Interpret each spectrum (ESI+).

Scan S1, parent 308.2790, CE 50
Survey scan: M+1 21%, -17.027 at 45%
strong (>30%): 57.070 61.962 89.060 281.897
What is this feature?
Ion formula C16H38NO4+; adduct and structure open. Another ion of the same compound would help confirm this. Retention time: 0.8 min.
Peak assignments: 57.070 = C4H9+

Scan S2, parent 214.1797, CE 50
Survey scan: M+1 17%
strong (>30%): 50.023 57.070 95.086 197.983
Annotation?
Ion formula C12H24NO2+; adduct and structure open. Retention time: 0.8 min.
Peak assignments: 57.070 = C4H9+; 95.086 = C7H11+

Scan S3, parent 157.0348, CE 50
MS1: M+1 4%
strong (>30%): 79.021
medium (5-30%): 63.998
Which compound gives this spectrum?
Ion formula C4H13O2S2+; adduct and structure open. Retention time: 1.6 min.
Peak assignments: 79.021 = C2H7OS+

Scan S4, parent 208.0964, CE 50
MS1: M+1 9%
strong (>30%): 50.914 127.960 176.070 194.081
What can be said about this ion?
Ion formula C11H14NO3+; adduct and structure open. Retention time: 0.8 min.
Candidates for C11H13NO3 [M+H]+, with the chance of each: 0.28 Cantleyine, COC(=O)c1cncc2c1CC(O)C2C; 0.72 not listed
Peak assignments: 176.070 = C10H10NO2+; 194.081 = C10H12NO3+

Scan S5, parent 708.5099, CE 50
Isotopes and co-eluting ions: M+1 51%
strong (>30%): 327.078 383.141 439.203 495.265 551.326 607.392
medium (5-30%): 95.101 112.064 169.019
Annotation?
Unknown. Retention time: 0.9 min.

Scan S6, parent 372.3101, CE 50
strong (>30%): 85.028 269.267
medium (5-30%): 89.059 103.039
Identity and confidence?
Ion formula C21H42NO4+; adduct and structure open. Likely class: Fatty Acyls. Retention time: 0.9 min.
Peak assignments: 85.028 = C4H5O2+; 103.039 = C4H7O3+

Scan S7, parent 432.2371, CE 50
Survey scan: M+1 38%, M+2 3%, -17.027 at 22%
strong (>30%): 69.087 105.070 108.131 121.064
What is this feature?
Ion formula C24H34NO6+; adduct and structure open. Retention time: 0.8 min.
Peak assignments: 105.070 = C8H9+; 121.064 = C8H9O+

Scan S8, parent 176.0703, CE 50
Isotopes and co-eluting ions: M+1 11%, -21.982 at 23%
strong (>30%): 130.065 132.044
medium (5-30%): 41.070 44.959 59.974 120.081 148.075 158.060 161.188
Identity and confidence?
Likely formula C10H9NO2 ([M+H]+, ion C10H10NO2+). Retention time: 0.9 min.
Peak assignments: 120.081 = C8H10N+; 130.065 = C9H8N+; 132.044 = C8H6NO+; 148.075 = C9H10NO+; 158.060 = C10H8NO+

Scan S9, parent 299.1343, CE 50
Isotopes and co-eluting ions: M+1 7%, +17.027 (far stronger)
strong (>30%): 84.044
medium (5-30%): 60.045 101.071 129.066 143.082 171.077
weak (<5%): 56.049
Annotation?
Ion formula C12H19N4O5+; adduct and structure open. Likely class: Carboxylic acids and derivatives. Retention time: 6.0 min.
Peak assignments: 56.049 = C3H6N+; 60.045 = C2H6NO+; 84.044 = C4H6NO+; 101.071 = C4H9N2O+; 129.066 = C5H9N2O2+; 143.082 = C6H11N2O2+; 171.077 = C7H11N2O3+

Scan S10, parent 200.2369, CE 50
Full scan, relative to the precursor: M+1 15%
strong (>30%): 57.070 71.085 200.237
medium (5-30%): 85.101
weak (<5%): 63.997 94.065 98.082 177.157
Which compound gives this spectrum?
Ion formula C13H30N+; adduct and structure open. Likely class: Organonitrogen compounds. Retention time: 0.9 min.
Peak assignments: 57.070 = C4H9+; 71.085 = C5H11+; 85.101 = C6H13+; 200.237 = C13H30N+ (precursor)

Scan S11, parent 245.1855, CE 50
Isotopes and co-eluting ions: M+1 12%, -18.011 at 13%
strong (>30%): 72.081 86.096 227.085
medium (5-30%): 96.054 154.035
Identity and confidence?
Ion formula C12H25N2O3+; adduct and structure open. Likely class: Carboxylic acids and derivatives. Retention time: 1.0 min.
Candidates for C12H24N2O3 [M+H]+, with the chance of each: 0.10 H-Leu-Ile-OH, CCC(C)C(NC(=O)C(N)CC(C)C)C(=O)O; 0.90 not listed
Peak assignments: 72.081 = C4H10N+; 86.096 = C5H12N+

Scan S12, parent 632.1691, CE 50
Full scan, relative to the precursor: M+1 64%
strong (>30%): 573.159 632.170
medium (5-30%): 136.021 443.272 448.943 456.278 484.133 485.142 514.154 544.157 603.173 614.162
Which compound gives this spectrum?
Level 4: C30H27FN7O6S+. Retention time: 2.2 min.
Peak assignments: 136.021 = C7H6NS+; 614.162 = C30H25FN7O5S+; 632.170 = C30H27FN7O6S+ (precursor)

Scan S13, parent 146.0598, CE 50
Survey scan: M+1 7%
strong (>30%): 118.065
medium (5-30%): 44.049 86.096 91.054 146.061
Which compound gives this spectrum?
Ion formula C9H8NO+; adduct and structure open. Retention time: 0.9 min.
Peak assignments: 91.054 = C7H7+; 118.065 = C8H8N+; 146.061 = C9H8NO+ (precursor)

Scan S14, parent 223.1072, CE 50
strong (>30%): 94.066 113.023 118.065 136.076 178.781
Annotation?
Ion formula C11H15N2O3+; adduct and structure open. Retention time: 1.7 min.
Peak assignments: 94.066 = C6H8N+; 113.023 = C5H5O3+; 118.065 = C8H8N+; 136.076 = C8H10NO+

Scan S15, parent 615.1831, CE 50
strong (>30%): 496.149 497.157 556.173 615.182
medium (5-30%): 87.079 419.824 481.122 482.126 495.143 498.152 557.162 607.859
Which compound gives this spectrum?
Not annotated. Retention time: 5.2 min.

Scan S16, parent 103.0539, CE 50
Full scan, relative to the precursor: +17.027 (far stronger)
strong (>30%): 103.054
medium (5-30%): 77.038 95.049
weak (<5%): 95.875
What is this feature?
Ion formula C8H7+; adduct and structure open. Possibly formed in the source. Retention time: 4.9 min.
Peak assignments: 77.038 = C6H5+; 103.054 = C8H7+ (precursor)

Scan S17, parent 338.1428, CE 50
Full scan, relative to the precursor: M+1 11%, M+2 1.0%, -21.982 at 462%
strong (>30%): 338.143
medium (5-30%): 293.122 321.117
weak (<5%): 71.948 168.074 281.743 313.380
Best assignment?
Likely formula C12H21N5O5 ([M+Na]+, ion C12H21N5NaO5+). Retention time: 6.1 min.
Candidates for C12H21N5O5 [M+Na]+, with the chance of each: 0.49 N2-Acetyl-glutaminyl-glutamamide, CC(=O)NC(CCC(N)=O)C(=O)NC(CCC(N)=O)C(N)=O; 0.51 not listed
Peak assignments: 168.074 = C5H11N3NaO2+; 293.122 = C11H18N4NaO4+; 321.117 = C12H18N4NaO5+; 338.143 = C12H21N5NaO5+ (precursor)

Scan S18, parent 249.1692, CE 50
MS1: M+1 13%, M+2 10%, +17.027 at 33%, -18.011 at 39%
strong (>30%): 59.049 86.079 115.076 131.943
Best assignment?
Ion formula C12H25O5+; adduct and structure open. Retention time: 0.9 min.
Peak assignments: 59.049 = C3H7O+; 115.076 = C6H11O2+

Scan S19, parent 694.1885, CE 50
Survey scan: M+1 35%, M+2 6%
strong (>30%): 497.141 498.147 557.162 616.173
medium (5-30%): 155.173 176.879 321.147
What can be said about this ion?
No confident match or formula. Retention time: 2.5 min.

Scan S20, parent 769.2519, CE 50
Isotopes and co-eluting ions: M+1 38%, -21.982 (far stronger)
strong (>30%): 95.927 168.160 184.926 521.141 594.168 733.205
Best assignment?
No confident match or formula. Retention time: 5.3 min.

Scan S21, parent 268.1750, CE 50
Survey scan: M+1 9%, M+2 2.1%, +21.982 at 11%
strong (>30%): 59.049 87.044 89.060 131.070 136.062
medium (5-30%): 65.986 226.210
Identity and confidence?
Likely formula C11H22O6 ([M+NH4]+, ion C11H26NO6+). Retention time: 0.9 min.
Candidates for C11H22O6 [M+NH4]+, with the chance of each: 0.33 COCCOCCOCCOCCOCC=O; 0.06 methyl 3-[2-[2-(2-methoxyethoxy)ethoxy]ethoxy]propanoate, COCCOCCOCCOCCC(=O)OC; 0.61 not listed
Peak assignments: 59.049 = C3H7O+; 87.044 = C4H7O2+; 89.060 = C4H9O2+; 131.070 = C6H11O3+

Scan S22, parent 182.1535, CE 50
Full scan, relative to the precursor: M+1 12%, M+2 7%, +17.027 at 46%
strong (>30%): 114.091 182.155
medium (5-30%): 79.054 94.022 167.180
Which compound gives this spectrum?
Likely formula C11H19NO ([M+H]+, ion C11H20NO+). Retention time: 0.9 min.
Peak assignments: 79.054 = C6H7+; 114.091 = C6H12NO+; 182.155 = C11H20NO+ (precursor)

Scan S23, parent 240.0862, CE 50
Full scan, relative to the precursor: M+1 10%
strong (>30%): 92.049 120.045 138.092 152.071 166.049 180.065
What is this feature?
Ion formula C11H14NO5+; adduct and structure open. Retention time: 0.8 min.
Peak assignments: 92.049 = C6H6N+; 120.045 = C7H6NO+; 152.071 = C8H10NO2+; 166.049 = C8H8NO3+; 180.065 = C9H10NO3+

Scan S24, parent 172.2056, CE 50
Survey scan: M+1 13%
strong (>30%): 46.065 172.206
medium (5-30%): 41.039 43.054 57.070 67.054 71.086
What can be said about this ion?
Ion formula C11H26N+; adduct and structure open. Likely class: Organonitrogen compounds. Retention time: 0.9 min.
Peak assignments: 41.039 = C3H5+; 43.054 = C3H7+; 46.065 = C2H8N+; 57.070 = C4H9+; 71.086 = C5H11+; 172.206 = C11H26N+ (precursor)

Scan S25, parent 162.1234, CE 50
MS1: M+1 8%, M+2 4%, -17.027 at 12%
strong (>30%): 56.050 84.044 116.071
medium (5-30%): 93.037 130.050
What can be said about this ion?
Ion formula C6H16N3O2+; adduct and structure open. Retention time: 6.2 min.
Candidates for C6H15N3O2 [M+H]+, with the chance of each: 0.21 2-amino-5-(aminomethylamino)pentanoic acid, NCNCCCC(N)C(=O)O; 0.03 2-amino-4-(2-aminoethylamino)butanoic acid, NCCNCCC(N)C(=O)O; 0.76 not listed
Peak assignments: 56.050 = C3H6N+; 84.044 = C4H6NO+; 116.071 = C5H10NO2+

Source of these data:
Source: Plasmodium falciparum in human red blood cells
Instrument: Thermo Orbitrap Exploris 240
Strain: PfD7-GFP
Health: infected
Material: red blood cells
Treatment: vehicle (DMSO)
Time: 12 h
This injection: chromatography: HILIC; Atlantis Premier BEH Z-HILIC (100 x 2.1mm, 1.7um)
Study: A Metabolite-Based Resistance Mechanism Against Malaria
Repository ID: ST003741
